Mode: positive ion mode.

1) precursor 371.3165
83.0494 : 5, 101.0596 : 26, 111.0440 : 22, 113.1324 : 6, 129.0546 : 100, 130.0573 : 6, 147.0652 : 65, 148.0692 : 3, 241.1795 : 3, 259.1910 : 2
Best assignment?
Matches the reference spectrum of Di(2-ethylhexyl) adipate. Formula C22H42O4, ion [M+H]+, structure CCCCC(CC)COC(=O)CCCCC(=O)OCC(CC)CCCC. Retention time: 433 s.
Peaks: m/z 101.0596 C5H9O2+ | m/z 111.0440 C6H7O2+ | m/z 129.0546 C6H9O3+ | m/z 147.0652 C6H11O4+ | m/z 241.1795 C14H25O3+ (piece *C(=O)CCCCC(=O)OCC(CC)CCCC) | m/z 259.1910 C14H27O4+ (piece *OC(=O)CCCCC(=O)OCC(CC)CCCC)

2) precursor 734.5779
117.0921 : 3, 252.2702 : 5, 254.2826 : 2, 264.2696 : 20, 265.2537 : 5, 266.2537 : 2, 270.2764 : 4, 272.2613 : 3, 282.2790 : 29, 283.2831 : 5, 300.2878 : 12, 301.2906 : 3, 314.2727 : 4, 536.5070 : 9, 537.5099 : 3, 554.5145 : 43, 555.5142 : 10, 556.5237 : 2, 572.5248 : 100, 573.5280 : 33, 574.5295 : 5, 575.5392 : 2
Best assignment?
Likely formula C40H79NO10 ([M+H]+, ion C40H80NO10+). Retention time: 404 s.
Peaks: m/z 264.2696 C18H34N+ | m/z 265.2537 C18H33O+ | m/z 282.2790 C18H36NO+ | m/z 300.2878 C18H38NO2+ | m/z 554.5145 C34H68NO4+ loss of C6H12O6 | m/z 555.5142 C38H67O2+ loss of C2H13NO8 | m/z 572.5248 C34H70NO5+ loss of C6H10O5

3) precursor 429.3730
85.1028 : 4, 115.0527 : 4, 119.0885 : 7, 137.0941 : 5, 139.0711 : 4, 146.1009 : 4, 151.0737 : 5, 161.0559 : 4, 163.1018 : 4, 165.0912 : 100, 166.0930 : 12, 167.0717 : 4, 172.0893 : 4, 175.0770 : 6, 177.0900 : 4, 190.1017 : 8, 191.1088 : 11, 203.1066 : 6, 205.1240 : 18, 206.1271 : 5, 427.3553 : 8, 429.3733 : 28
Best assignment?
Composition C29H49O2+; not identified further. Retention time: 479 s.
Peaks: m/z 165.0912 C10H13O2+ | m/z 203.1066 C13H15O2+ | m/z 429.3733 precursor

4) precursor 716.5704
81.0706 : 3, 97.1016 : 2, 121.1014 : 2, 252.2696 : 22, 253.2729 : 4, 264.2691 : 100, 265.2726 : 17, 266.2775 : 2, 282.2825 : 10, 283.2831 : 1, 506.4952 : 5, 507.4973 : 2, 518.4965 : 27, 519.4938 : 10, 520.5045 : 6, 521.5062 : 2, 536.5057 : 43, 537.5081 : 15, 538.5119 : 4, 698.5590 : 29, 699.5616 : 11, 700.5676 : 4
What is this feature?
Likely formula C40H77NO9 ([M+H]+, ion C40H78NO9+). Retention time: 428 s.
Peaks: m/z 252.2696 C17H34N+ | m/z 264.2691 C18H34N+ | m/z 506.4952 C33H64NO2+ | m/z 519.4938 C38H63+ loss of C2H15NO9 | m/z 520.5045 C34H66NO2+ loss of C6H12O7 | m/z 536.5057 C34H66NO3+ loss of C6H12O6 | m/z 698.5590 C40H76NO8+ loss of H2O

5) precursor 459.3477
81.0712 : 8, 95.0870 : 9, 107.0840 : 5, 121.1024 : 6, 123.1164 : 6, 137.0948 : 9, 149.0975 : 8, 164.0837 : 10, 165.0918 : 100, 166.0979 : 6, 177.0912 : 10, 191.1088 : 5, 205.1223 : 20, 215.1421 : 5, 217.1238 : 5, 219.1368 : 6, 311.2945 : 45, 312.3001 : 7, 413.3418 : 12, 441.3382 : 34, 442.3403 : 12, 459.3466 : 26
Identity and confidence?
Composition C29H47O4+; not identified further. Class: Prenol lipids. Retention time: 402 s.
Peaks: m/z 123.1164 C9H15+ | m/z 137.0948 C9H13O+ | m/z 164.0837 C10H12O2+• | m/z 165.0918 C10H13O2+ | m/z 177.0912 C11H13O2+ | m/z 205.1223 C13H17O2+ | m/z 215.1421 C15H19O+ | m/z 219.1368 C14H19O2+ | m/z 311.2945 C20H39O2+ loss of C9H8O2 | m/z 413.3418 C28H45O2+ loss of CH2O2 | m/z 441.3382 C29H45O3+ loss of H2O | m/z 459.3466 precursor

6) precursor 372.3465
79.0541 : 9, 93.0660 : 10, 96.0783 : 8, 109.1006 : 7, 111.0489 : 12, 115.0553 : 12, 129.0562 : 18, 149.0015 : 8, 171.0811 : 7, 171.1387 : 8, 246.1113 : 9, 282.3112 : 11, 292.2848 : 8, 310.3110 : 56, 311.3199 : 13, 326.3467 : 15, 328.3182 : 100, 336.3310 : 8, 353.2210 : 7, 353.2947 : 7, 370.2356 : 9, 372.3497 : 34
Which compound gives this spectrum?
Composition C22H46NO3+; not identified further. Retention time: 405 s.
Peaks: m/z 79.0541 C6H7+ | m/z 109.1006 C8H13+ | m/z 171.1387 C10H19O2+ | m/z 310.3110 C20H40NO+ loss of C2H6O2 | m/z 328.3182 C20H42NO2+ loss of C2H4O | m/z 372.3497 precursor

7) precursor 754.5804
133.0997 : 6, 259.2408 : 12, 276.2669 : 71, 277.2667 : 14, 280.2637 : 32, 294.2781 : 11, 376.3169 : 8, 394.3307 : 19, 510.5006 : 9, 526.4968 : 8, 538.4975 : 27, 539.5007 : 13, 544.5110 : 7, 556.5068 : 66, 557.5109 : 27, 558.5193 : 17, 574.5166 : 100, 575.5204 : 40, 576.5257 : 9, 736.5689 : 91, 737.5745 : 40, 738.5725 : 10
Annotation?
Likely formula C43H79NO9 ([M+H]+, ion C43H80NO9+). Retention time: 445 s.
Peaks: m/z 133.0997 C10H13+ | m/z 259.2408 C19H31+ | m/z 276.2669 C19H34N+ | m/z 280.2637 C18H34NO+ | m/z 294.2781 C19H36NO+ | m/z 394.3307 C24H44NO3+ | m/z 510.5006 C36H64N+ | m/z 526.4968 C36H64NO+ | m/z 544.5110 C36H66NO2+ | m/z 556.5068 C37H66NO2+ loss of C6H14O7 | m/z 574.5166 C37H68NO3+ loss of C6H12O6 | m/z 736.5689 C43H78NO8+ loss of H2O

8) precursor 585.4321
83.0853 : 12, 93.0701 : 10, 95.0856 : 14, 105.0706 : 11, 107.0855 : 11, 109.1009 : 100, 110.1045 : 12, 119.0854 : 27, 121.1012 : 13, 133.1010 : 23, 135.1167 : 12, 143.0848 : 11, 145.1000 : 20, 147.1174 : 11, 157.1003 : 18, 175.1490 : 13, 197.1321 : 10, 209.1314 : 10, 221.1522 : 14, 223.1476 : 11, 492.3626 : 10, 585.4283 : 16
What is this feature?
Tentative: Antheraxanthin (C40H56O3, [M+H]+), CC(C=CC=C(C)C=CC1=C(C)CC(O)CC1(C)C)=CC=CC=C(C)C=CC=C(C)C=CC12OC1(C)CC(O)CC2(C)C, or a close isomer. Retention time: 408 s.
Peaks: m/z 93.0701 C7H9+ | m/z 95.0856 C7H11+ | m/z 105.0706 C8H9+ | m/z 107.0855 C8H11+ | m/z 109.1009 C8H13+ | m/z 119.0854 C9H11+ | m/z 121.1012 C9H13+ | m/z 133.1010 C10H13+ | m/z 135.1167 C10H15+ | m/z 143.0848 C11H11+ | m/z 145.1000 C11H13+ | m/z 147.1174 C11H15+ | m/z 157.1003 C12H13+ | m/z 197.1321 C15H17+ | m/z 209.1314 C16H17+ | m/z 221.1522 C14H21O2+ | m/z 223.1476 C17H19+ | m/z 585.4283 precursor

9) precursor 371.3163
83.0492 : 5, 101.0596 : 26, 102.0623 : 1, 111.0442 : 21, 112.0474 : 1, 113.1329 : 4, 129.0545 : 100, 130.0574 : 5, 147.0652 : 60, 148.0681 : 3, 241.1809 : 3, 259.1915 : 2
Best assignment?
Neutral formula C22H42O4 ([M+H]+); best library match Di(2-ethylhexyl) adipate, SMILES CCCCC(CC)COC(=O)CCCCC(=O)OCC(CC)CCCC. Retention time: 434 s.
Peaks: m/z 101.0596 C5H9O2+ | m/z 111.0442 C6H7O2+ | m/z 129.0545 C6H9O3+ | m/z 147.0652 C6H11O4+ | m/z 241.1809 C14H25O3+ (piece *C(=O)CCCCC(=O)OCC(CC)CCCC) | m/z 259.1915 C14H27O4+ (piece *OC(=O)CCCCC(=O)OCC(CC)CCCC)

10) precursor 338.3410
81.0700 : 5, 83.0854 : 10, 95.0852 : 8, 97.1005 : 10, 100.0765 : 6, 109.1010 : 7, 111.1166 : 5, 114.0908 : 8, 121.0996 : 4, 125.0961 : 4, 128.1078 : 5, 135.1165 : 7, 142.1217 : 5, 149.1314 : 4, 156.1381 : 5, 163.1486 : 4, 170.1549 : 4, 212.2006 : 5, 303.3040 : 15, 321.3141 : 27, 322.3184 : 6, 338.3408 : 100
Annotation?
C22H43NO, seen as [M+H]+: FA 22:1 amide. Retention time: 442 s.
Peaks: m/z 81.0700 C6H9+ | m/z 83.0854 C6H11+ | m/z 95.0852 C7H11+ | m/z 97.1005 C7H13+ | m/z 100.0765 C5H10NO+ | m/z 109.1010 C8H13+ | m/z 111.1166 C8H15+ | m/z 114.0908 C6H12NO+ | m/z 125.0961 C8H13O+ | m/z 128.1078 C7H14NO+ | m/z 135.1165 C10H15+ | m/z 142.1217 C8H16NO+ loss of C14H28 | m/z 149.1314 C11H17+ loss of C11H27NO | m/z 156.1381 C9H18NO+ loss of C13H26 | m/z 163.1486 C12H19+ loss of C10H25NO | m/z 212.2006 C13H26NO+ loss of C9H18 | m/z 303.3040 C22H39+ loss of H2O + NH3 | m/z 321.3141 C22H41O+ loss of NH3 | m/z 338.3408 precursor

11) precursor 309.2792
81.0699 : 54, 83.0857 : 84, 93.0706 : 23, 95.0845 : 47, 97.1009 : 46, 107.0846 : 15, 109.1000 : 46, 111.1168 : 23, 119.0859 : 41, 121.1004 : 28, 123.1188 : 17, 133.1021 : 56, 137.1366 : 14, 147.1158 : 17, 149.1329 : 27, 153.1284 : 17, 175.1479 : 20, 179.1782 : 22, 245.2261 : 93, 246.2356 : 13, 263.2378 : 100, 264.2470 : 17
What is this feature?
Likely formula C20H36O2 ([M+H]+, ion C20H37O2+). Class: Fatty Acyls. Retention time: 451 s.
Peaks: m/z 81.0699 C6H9+ | m/z 83.0857 C6H11+ | m/z 93.0706 C7H9+ | m/z 95.0845 C7H11+ | m/z 97.1009 C7H13+ | m/z 107.0846 C8H11+ | m/z 109.1000 C8H13+ | m/z 111.1168 C8H15+ loss of C12H22O2 | m/z 119.0859 C9H11+ loss of C11H26O2 | m/z 121.1004 C9H13+ loss of C11H24O2 | m/z 147.1158 C11H15+ loss of C9H22O2 | m/z 149.1329 C11H17+ loss of C9H20O2 | m/z 179.1782 C13H23+ loss of C7H14O2 | m/z 245.2261 C18H29+ loss of C2H8O2 | m/z 263.2378 C18H31O+ loss of C2H6O

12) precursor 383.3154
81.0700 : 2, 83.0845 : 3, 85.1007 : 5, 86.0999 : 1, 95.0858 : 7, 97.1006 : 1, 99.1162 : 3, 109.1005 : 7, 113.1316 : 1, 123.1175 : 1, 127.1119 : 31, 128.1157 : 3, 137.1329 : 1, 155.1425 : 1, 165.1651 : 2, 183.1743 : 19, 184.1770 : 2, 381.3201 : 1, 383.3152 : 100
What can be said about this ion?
Best ion formula, uncertain: C23H43O4+. Retention time: 407 s.
Peaks: m/z 81.0700 C6H9+ | m/z 83.0845 C6H11+ | m/z 85.1007 C6H13+ | m/z 95.0858 C7H11+ | m/z 97.1006 C7H13+ | m/z 99.1162 C7H15+ | m/z 109.1005 C8H13+ | m/z 127.1119 C8H15O+ | m/z 183.1743 C12H23O+ | m/z 383.3152 precursor

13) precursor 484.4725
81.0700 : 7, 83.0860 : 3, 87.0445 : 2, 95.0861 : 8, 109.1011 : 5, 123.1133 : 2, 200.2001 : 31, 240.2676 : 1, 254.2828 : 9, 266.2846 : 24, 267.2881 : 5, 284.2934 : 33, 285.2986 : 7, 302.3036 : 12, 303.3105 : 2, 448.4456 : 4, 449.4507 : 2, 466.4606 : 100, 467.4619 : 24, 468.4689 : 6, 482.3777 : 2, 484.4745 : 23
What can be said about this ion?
[M+H]+ of Cer 30:0;O2, C30H61NO3; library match, given at the level the spectrum supports. Retention time: 471 s.
Peaks: m/z 83.0860 C6H11+ | m/z 95.0861 C7H11+ | m/z 109.1011 C8H13+ | m/z 200.2001 C12H26NO+ | m/z 254.2828 C17H36N+ | m/z 266.2846 C18H36N+ | m/z 284.2934 C18H38NO+ | m/z 302.3036 C18H40NO2+ loss of C12H22O | m/z 466.4606 C30H60NO2+ loss of H2O | m/z 484.4745 precursor

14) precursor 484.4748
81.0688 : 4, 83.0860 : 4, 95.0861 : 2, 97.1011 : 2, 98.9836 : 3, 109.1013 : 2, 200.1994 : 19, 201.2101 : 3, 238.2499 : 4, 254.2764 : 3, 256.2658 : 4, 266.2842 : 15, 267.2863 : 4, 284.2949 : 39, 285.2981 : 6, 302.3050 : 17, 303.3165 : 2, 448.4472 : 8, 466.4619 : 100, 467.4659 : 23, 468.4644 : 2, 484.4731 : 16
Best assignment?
[M+H]+ of Cer 30:0;O2, C30H61NO3; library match, given at the level the spectrum supports. Retention time: 469 s.
Peaks: m/z 83.0860 C6H11+ | m/z 95.0861 C7H11+ | m/z 97.1011 C7H13+ | m/z 109.1013 C8H13+ | m/z 200.1994 C12H26NO+ | m/z 266.2842 C18H36N+ | m/z 284.2949 C18H38NO+ | m/z 302.3050 C18H40NO2+ loss of C12H22O | m/z 448.4472 C30H58NO+ loss of 2 H2O | m/z 466.4619 C30H60NO2+ loss of H2O | m/z 484.4731 precursor

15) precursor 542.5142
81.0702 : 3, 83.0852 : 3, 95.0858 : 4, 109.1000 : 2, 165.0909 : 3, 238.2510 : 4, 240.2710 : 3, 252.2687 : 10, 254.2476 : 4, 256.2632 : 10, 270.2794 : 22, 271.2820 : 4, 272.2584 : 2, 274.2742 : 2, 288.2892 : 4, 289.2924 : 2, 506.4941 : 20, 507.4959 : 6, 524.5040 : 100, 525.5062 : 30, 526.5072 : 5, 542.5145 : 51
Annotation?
Likely formula C33H67NO4 ([M+H]+, ion C33H68NO4+). Retention time: 470 s.
Peaks: m/z 238.2510 C16H32N+ | m/z 252.2687 C17H34N+ | m/z 256.2632 C16H34NO+ | m/z 270.2794 C17H36NO+ | m/z 506.4941 C33H64NO2+ loss of 2 H2O | m/z 524.5040 C33H66NO3+ loss of H2O | m/z 542.5145 precursor

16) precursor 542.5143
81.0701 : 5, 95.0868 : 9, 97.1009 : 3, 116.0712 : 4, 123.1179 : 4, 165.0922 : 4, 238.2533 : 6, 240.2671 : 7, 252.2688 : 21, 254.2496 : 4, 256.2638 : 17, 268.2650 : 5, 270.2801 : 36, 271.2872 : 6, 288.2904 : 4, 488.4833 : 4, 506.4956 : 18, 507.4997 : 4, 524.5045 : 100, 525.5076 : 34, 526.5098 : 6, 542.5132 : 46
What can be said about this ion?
Likely formula C33H67NO4 ([M+H]+, ion C33H68NO4+). Retention time: 469 s.
Peaks: m/z 81.0701 C6H9+ | m/z 238.2533 C16H32N+ | m/z 240.2671 C16H34N+ | m/z 252.2688 C17H34N+ | m/z 256.2638 C16H34NO+ | m/z 270.2801 C17H36NO+ | m/z 506.4956 C33H64NO2+ loss of 2 H2O | m/z 524.5045 C33H66NO3+ loss of H2O | m/z 542.5132 precursor

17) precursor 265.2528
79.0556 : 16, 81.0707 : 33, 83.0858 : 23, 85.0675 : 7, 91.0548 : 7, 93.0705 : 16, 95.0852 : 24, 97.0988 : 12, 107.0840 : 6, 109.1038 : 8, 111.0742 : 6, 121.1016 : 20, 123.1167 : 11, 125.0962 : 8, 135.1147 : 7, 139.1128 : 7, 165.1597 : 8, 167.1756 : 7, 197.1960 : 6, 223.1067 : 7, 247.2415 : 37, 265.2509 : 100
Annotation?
Composition C18H33O+; not identified further. Retention time: 399 s.
Peaks: m/z 81.0707 C6H9+ loss of C12H24O | m/z 83.0858 C6H11+ loss of C12H22O | m/z 91.0548 C7H7+ loss of C11H26O | m/z 93.0705 C7H9+ loss of C11H24O | m/z 95.0852 C7H11+ loss of C11H22O | m/z 121.1016 C9H13+ loss of C9H20O | m/z 123.1167 C9H15+ loss of C9H18O | m/z 125.0962 C8H13O+ loss of C10H20 | m/z 247.2415 C18H31+ loss of H2O | m/z 265.2509 precursor

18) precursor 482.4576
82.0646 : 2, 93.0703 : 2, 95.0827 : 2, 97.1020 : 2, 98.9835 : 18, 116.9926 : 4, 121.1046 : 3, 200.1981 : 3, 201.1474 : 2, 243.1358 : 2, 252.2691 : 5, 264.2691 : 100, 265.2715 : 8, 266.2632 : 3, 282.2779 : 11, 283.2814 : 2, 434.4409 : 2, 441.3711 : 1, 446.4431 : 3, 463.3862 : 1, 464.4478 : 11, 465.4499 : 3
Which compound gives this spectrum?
Level 3: Cer 18:1;O2/12:0 | C30H59NO3 | [M+H]+. Double-bond positions are not determined. Retention time: 455 s.
Peaks: m/z 252.2691 C17H34N+ | m/z 264.2691 C18H34N+ | m/z 282.2779 C18H36NO+ | m/z 464.4478 C30H58NO2+ loss of H2O

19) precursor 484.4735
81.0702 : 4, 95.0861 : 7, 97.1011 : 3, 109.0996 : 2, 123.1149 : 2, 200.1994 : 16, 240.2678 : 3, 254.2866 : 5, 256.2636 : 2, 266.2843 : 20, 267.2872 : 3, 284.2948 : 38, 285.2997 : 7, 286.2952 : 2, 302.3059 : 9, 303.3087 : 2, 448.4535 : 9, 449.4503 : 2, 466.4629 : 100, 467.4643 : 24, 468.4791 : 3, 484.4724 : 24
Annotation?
[M+H]+ of Cer 30:0;O2, C30H61NO3; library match, given at the level the spectrum supports. Retention time: 470 s.
Peaks: m/z 95.0861 C7H11+ | m/z 97.1011 C7H13+ | m/z 200.1994 C12H26NO+ | m/z 266.2843 C18H36N+ | m/z 284.2948 C18H38NO+ | m/z 302.3059 C18H40NO2+ loss of C12H22O | m/z 448.4535 C30H58NO+ loss of 2 H2O | m/z 466.4629 C30H60NO2+ loss of H2O | m/z 484.4724 precursor

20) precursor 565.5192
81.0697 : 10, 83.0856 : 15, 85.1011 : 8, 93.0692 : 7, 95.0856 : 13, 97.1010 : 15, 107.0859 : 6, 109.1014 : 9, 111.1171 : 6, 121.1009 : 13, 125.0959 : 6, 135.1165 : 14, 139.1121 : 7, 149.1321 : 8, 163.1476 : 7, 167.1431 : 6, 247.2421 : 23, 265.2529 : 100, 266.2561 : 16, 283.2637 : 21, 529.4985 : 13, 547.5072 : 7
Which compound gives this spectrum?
Composition C36H69O4+; not identified further. Class: Fatty Acyls. Retention time: 399 s.
Peaks: m/z 81.0697 C6H9+ | m/z 83.0856 C6H11+ | m/z 85.1011 C6H13+ | m/z 93.0692 C7H9+ | m/z 95.0856 C7H11+ | m/z 97.1010 C7H13+ | m/z 107.0859 C8H11+ | m/z 109.1014 C8H13+ | m/z 111.1171 C8H15+ | m/z 121.1009 C9H13+ | m/z 125.0959 C8H13O+ | m/z 135.1165 C10H15+ | m/z 139.1121 C9H15O+ | m/z 149.1321 C11H17+ | m/z 163.1476 C12H19+ | m/z 167.1431 C11H19O+ | m/z 247.2421 C18H31+ | m/z 265.2529 C18H33O+ | m/z 283.2637 C18H35O2+ | m/z 529.4985 C36H65O2+ loss of 2 H2O | m/z 547.5072 C36H67O3+ loss of H2O

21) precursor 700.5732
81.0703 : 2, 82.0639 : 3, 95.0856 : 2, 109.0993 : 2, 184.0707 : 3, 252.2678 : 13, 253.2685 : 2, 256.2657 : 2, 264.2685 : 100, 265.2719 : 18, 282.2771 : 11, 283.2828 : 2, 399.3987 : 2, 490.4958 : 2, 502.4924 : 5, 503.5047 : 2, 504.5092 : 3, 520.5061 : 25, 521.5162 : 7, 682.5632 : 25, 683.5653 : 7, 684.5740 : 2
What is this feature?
[M+H]+ of HexCer 18:1;O2/16:0, C40H77NO8 (rule-based lipid annotation). Double-bond positions are not determined. Retention time: 441 s.
Peaks: m/z 252.2678 C17H34N+ | m/z 264.2685 C18H34N+ | m/z 282.2771 C18H36NO+ | m/z 520.5061 C34H66NO2+ loss of C6H12O6 | m/z 682.5632 C40H76NO7+ loss of H2O

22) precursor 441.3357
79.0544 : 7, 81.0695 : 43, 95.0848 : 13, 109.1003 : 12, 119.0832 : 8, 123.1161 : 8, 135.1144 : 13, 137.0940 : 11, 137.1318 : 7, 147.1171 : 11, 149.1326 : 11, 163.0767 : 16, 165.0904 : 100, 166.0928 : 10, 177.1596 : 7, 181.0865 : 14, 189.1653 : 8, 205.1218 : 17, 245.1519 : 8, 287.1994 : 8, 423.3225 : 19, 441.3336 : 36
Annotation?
Composition C29H45O3+; not identified further. Retention time: 438 s.
Candidates for C29H44O3 [M+H]+, with the chance of each: Vatiquinone, CC(C)=CCCC(C)=CCCC(C)=CCCC(C)(O)CCC1=C(C)C(=O)C(C)=C(C)C1=O, p=47% | 13'-hydroxy-alpha-tocotrienol, CC(=CCCC(C)=CCCC(C)=CCCC1(C)CCc2c(C)c(O)c(C)c(C)c2O1)CO, p=8% | CC(C)=CCCC(C)=CCCC(C)=CCCC1(C)CCc2c(CO)c(O)c(C)c(C)c2O1, p=5% | something else, p=40%
Peaks: m/z 79.0544 C6H7+ | m/z 81.0695 C6H9+ | m/z 95.0848 C7H11+ | m/z 109.1003 C8H13+ | m/z 123.1161 C9H15+ | m/z 137.1318 C10H17+ | m/z 147.1171 C11H15+ | m/z 149.1326 C11H17+ | m/z 165.0904 C10H13O2+ | m/z 181.0865 C10H13O3+ | m/z 205.1218 C13H17O2+ | m/z 245.1519 C16H21O2+ loss of C13H24O | m/z 287.1994 C19H27O2+ loss of C10H18O | m/z 423.3225 C29H43O2+ loss of H2O | m/z 441.3336 precursor

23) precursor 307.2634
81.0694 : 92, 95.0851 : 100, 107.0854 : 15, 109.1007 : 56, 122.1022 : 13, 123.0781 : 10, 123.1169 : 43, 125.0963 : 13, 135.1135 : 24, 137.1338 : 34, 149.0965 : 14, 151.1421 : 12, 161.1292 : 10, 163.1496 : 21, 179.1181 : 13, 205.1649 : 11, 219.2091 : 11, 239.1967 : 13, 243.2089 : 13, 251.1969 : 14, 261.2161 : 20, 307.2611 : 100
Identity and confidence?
Composition C20H35O2+; not identified further. Retention time: 426 s.
Peaks: m/z 81.0694 C6H9+ | m/z 95.0851 C7H11+ | m/z 107.0854 C8H11+ | m/z 109.1007 C8H13+ loss of C12H22O2 | m/z 123.1169 C9H15+ loss of C11H20O2 | m/z 125.0963 C8H13O+ loss of C12H22O | m/z 149.0965 C10H13O+ loss of C10H22O | m/z 219.2091 C16H27+ loss of C4H8O2 | m/z 243.2089 C18H27+ loss of C2H8O2 | m/z 307.2611 precursor

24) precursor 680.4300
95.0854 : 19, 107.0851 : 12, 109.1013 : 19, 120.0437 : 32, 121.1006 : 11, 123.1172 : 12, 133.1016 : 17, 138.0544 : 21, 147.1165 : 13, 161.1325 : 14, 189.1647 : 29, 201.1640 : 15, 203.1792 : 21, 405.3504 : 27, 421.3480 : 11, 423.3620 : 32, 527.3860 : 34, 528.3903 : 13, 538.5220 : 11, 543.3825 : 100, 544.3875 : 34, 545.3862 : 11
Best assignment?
Composition C44H58NO5+; not identified further. Retention time: 427 s.
Candidates for C44H57NO5 [M+H]+, with the chance of each: CC1(COC(=O)c2ccccc2)CCC2(C)CCC3(C)C4=C(CCC3(C)C2C1)C1(C)CCC(OC(=O)c2ccc(N)cc2)C(C)(C)C1CC4=O (in silico), p=4% | CC1(COC(=O)c2ccc(O)cc2)CCC2(C)CCC3(C)C4=CCC5C(C)(CCC(OC(=O)c6ccc(N)cc6)C5(C)C)C4=CCC3(C)C2C1 (in silico), p=3% | CC1(COC(=O)c2ccc(N)cc2)CCC2(C)CCC3(C)C4=CCC5C(C)(CCC(OC(=O)c6ccc(O)cc6)C5(C)C)C4=CCC3(C)C2C1 (in silico), p=3% | something else, p=90%
Peaks: m/z 95.0854 C7H11+ | m/z 107.0851 C8H11+ | m/z 109.1013 C8H13+ | m/z 120.0437 C7H6NO+ | m/z 121.1006 C9H13+ | m/z 123.1172 C9H15+ | m/z 133.1016 C10H13+ | m/z 138.0544 C7H8NO2+ | m/z 147.1165 C11H15+ | m/z 161.1325 C12H17+ | m/z 201.1640 C15H21+ | m/z 203.1792 C15H23+ | m/z 405.3504 C30H45+ | m/z 421.3480 C30H45O+ | m/z 423.3620 C30H47O+ | m/z 527.3860 C37H51O2+ loss of C7H7NO3 | m/z 543.3825 C37H51O3+ loss of C7H7NO2

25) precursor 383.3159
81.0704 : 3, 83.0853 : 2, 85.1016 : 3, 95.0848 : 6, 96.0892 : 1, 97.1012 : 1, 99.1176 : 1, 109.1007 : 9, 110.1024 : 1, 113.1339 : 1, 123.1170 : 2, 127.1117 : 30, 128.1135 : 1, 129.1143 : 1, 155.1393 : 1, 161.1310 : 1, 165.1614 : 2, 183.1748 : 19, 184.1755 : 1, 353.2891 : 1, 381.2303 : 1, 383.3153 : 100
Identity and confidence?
Best ion formula, uncertain: C23H43O4+. Retention time: 408 s.
Peaks: m/z 81.0704 C6H9+ | m/z 83.0853 C6H11+ | m/z 85.1016 C6H13+ | m/z 95.0848 C7H11+ | m/z 99.1176 C7H15+ | m/z 109.1007 C8H13+ | m/z 123.1170 C9H15+ | m/z 127.1117 C8H15O+ | m/z 183.1748 C12H23O+ | m/z 383.3153 precursor

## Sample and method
Organism: Homo sapiens
Instrument: maXis
Material: feces (swab extract)
Extract: 90% ethanol
Data set: AMG 500 09202016
Repository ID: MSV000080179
